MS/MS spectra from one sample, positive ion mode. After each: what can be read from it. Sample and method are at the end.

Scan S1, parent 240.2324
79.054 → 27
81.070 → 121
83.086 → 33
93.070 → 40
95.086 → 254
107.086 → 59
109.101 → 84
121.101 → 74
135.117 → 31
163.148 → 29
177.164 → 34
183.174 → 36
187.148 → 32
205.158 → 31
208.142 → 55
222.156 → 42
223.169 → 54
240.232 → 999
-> Ion formula C15H30NO+; adduct and structure open. Estimated probability 0.99. Elutes at 515 s.
Fragment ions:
- m/z 240.232 precursor
- m/z 183.174 C12H23O+ loss of C3H7N
- m/z 177.164 C13H21+ loss of C2H9NO
- m/z 163.148 C12H19+ loss of C3H11NO
- m/z 109.101 C8H13+
- m/z 107.086 C8H11+
- m/z 95.086 C7H11+
- m/z 93.070 C7H9+
- m/z 83.086 C6H11+
- m/z 81.070 C6H9+
- m/z 79.054 C6H7+

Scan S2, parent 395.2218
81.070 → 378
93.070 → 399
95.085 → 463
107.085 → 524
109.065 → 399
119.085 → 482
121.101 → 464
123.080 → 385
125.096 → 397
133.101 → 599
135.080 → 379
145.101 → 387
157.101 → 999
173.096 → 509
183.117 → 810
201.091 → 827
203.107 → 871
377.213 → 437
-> Ion formula C25H31O4+; adduct and structure open. Estimated probability 0.92. Elutes at 518 s.
Fragment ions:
- m/z 203.107 C13H15O2+
- m/z 201.091 C13H13O2+
- m/z 183.117 C14H15+
- m/z 173.096 C12H13O+
- m/z 157.101 C12H13+
- m/z 145.101 C11H13+
- m/z 135.080 C9H11O+
- m/z 125.096 C8H13O+
- m/z 123.080 C8H11O+
- m/z 119.085 C9H11+
- m/z 109.065 C7H9O+
- m/z 107.085 C8H11+
- m/z 95.085 C7H11+
- m/z 93.070 C7H9+
- m/z 81.070 C6H9+

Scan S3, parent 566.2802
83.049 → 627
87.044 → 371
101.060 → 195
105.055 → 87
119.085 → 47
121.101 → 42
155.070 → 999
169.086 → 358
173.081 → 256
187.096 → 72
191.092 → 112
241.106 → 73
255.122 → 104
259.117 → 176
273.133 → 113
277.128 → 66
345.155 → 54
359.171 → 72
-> Likely formula C25H40O13 ([M+NH4]+, ion C25H44NO13+). Likely class: Carboxylic acids and derivatives. Estimated probability 0.98. Elutes at 519 s.
Fragment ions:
- m/z 359.171 C17H27O8+
- m/z 345.155 C16H25O8+
- m/z 277.128 C12H21O7+
- m/z 273.133 C13H21O6+
- m/z 259.117 C12H19O6+
- m/z 255.122 C13H19O5+
- m/z 241.106 C12H17O5+
- m/z 191.092 C8H15O5+
- m/z 187.096 C9H15O4+
- m/z 173.081 C8H13O4+
- m/z 169.086 C9H13O3+
- m/z 155.070 C8H11O3+
- m/z 119.085 C9H11+
- m/z 105.055 C4H9O3+
- m/z 101.060 C5H9O2+
- m/z 87.044 C4H7O2+
- m/z 83.049 C5H7O+

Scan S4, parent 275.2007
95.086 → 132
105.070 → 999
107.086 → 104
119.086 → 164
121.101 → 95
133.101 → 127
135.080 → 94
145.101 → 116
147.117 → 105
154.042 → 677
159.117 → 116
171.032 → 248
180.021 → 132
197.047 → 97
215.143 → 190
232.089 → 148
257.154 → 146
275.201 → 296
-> Ion formula C18H27O2+; adduct and structure open. Estimated probability 0.99. Elutes at 521 s.
Fragment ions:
- m/z 275.201 precursor
- m/z 215.143 C15H19O+ loss of C3H8O
- m/z 159.117 C12H15+
- m/z 147.117 C11H15+
- m/z 145.101 C11H13+
- m/z 135.080 C9H11O+
- m/z 119.086 C9H11+
- m/z 107.086 C8H11+
- m/z 105.070 C8H9+
- m/z 95.086 C7H11+

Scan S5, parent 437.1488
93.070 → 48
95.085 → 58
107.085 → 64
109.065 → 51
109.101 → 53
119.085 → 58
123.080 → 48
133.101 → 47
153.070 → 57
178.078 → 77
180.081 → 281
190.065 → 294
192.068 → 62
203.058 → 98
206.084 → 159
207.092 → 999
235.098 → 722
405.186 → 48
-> [M+H]+ of C22H21ClN6O2. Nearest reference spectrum Losartan carboxylic acid, CCCCc1nc(Cl)c(C(=O)O)n1Cc1ccc(-c2ccccc2-c2nn[nH]n2)cc1; the fit is partial, so an isomer is as likely. Compound class: Benzenoids > Benzene and substituted derivatives. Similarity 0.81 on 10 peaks. Elutes at 522 s.
Fragment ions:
- m/z 235.098 C14H11N4+
- m/z 207.092 C14H11N2+
- m/z 206.084 C14H10N2+•
- m/z 203.058 C8H12ClN2O2+
- m/z 190.065 C14H8N+
- m/z 180.081 C13H10N+
- m/z 153.070 C12H9+

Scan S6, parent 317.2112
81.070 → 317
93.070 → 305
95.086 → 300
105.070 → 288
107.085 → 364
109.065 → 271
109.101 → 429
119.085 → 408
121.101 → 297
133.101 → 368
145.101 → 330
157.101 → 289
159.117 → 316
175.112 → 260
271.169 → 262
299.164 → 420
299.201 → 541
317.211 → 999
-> Ion formula C20H29O3+; adduct and structure open. Estimated probability 1.00. Elutes at 523 s.
Fragment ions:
- m/z 317.211 precursor
- m/z 299.201 C20H27O2+ loss of H2O
- m/z 271.169 C18H23O2+ loss of C2H6O
- m/z 175.112 C12H15O+
- m/z 159.117 C12H15+
- m/z 157.101 C12H13+
- m/z 145.101 C11H13+
- m/z 119.085 C9H11+
- m/z 109.101 C8H13+
- m/z 109.065 C7H9O+
- m/z 107.085 C8H11+
- m/z 105.070 C8H9+
- m/z 95.086 C7H11+
- m/z 93.070 C7H9+
- m/z 81.070 C6H9+
Chance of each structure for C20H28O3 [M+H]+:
- hydroxyretinoate, CC(C=CC1=C(C)C(O)CCC1(C)C)=CC=CC(C)=CC(=O)O: 0.16
- CC1=CCCC2(C)OC2CCC(C)=CC2OC(=O)C(C)=C2CC1: 0.09
- other: 0.75

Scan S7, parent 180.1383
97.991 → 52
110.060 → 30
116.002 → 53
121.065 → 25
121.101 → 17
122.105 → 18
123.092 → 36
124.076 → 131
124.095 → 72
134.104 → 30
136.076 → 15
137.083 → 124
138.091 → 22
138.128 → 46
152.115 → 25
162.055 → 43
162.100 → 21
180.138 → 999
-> Ion formula C11H18NO+; adduct and structure open. Estimated probability 1.00. Elutes at 524 s.
Fragment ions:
- m/z 180.138 precursor
- m/z 138.128 C9H16N+ loss of C2H2O
- m/z 138.091 C8H12NO+ loss of C3H6
- m/z 137.083 C8H11NO+•
- m/z 136.076 C8H10NO+ loss of C3H8
- m/z 124.076 C7H10NO+ loss of C4H8
- m/z 121.065 C8H9O+ loss of C3H9N
- m/z 110.060 C6H8NO+ loss of C5H10

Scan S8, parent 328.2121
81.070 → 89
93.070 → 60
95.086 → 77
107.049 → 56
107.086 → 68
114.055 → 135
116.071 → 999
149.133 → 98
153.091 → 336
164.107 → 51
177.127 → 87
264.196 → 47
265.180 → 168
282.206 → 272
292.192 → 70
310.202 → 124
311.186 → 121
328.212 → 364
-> Ion formula C17H30NO5+; adduct and structure open. Likely class: Carboxylic acids and derivatives. Estimated probability 1.00. Elutes at 524 s.
Fragment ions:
- m/z 328.212 precursor
- m/z 311.186 C17H27O5+ loss of NH3
- m/z 282.206 C16H28NO3+ loss of CH2O2
- m/z 265.180 C16H25O3+ loss of CH5NO2
- m/z 264.196 C16H26NO2+ loss of CH2O2 + H2O
- m/z 177.127 C12H17O+
- m/z 164.107 C10H14NO+
- m/z 153.091 C9H13O2+
- m/z 149.133 C11H17+
- m/z 116.071 C5H10NO2+
- m/z 114.055 C5H8NO2+
- m/z 107.086 C8H11+
- m/z 107.049 C7H7O+
- m/z 95.086 C7H11+
- m/z 93.070 C7H9+
- m/z 81.070 C6H9+

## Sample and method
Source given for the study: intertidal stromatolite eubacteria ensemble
Acquired on: Q Exactive
Setting: stromatolite barrage pool
Method: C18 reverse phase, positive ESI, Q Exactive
Material: pool water (dissolved organic matter)
Site: S3
Dataset: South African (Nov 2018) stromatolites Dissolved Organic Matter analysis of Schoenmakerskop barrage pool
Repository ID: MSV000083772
